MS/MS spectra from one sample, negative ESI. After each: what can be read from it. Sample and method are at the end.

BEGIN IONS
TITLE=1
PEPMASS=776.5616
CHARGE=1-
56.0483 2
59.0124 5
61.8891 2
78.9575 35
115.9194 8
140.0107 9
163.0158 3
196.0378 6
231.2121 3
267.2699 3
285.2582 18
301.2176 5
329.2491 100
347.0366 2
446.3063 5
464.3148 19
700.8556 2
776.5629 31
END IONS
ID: Ion C45H79NO7P-, likely [M-H]- of C45H80NO7P; structure open. Class: Glycerophospholipids. Confidence 0.99. Elutes at 13.0 min. Energy setting: 40.

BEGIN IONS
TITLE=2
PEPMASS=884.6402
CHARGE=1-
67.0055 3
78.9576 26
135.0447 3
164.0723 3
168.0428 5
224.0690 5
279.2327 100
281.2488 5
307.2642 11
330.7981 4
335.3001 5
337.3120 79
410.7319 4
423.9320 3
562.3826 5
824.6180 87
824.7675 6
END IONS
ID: [M+HCOO]- of PC 18:2_22:1, C48H90NO8P (rule-based lipid annotation). Double-bond positions are not determined. Elutes at 13.0 min. Energy setting: 40.

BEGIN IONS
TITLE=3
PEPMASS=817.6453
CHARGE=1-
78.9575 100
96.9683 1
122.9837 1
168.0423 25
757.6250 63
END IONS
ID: Lipid: SM 39:1;O2 (C44H89N2O6P, [M+HCOO]-). Elutes at 13.1 min. Energy setting: 40.

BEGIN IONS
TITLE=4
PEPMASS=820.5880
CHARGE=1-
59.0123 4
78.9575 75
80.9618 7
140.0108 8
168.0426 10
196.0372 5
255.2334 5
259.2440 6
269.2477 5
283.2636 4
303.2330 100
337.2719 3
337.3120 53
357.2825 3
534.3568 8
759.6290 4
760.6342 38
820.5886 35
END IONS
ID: phosphatidylethanolamine; PE 20:4_22:1; C47H84NO8P; [M-H]-. Elutes at 13.1 min. Energy setting: 40.

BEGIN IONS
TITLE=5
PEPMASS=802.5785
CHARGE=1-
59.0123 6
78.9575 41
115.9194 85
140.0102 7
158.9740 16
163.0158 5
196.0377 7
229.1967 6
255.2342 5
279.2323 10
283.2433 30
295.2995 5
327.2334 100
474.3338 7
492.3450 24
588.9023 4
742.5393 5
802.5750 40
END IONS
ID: Ion C47H81NO7P-, likely [M-H]- of C47H82NO7P; structure open. Class: Glycerophospholipids. Confidence 0.94. Elutes at 13.1 min. Energy setting: 40.

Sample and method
Organism: Mus musculus
Mass spectrometer: Thermo Q Exactive Plus Orbitrap
Preparation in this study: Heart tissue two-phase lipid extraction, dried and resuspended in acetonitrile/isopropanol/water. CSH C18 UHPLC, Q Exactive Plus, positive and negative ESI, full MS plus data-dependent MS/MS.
Genotype: Fgf21 floxed control (wild type)
Material: heart
Time: 2 weeks post-surgery
Method: negative ion mode, reversed phase C18
Treatment: transverse aortic constriction
Data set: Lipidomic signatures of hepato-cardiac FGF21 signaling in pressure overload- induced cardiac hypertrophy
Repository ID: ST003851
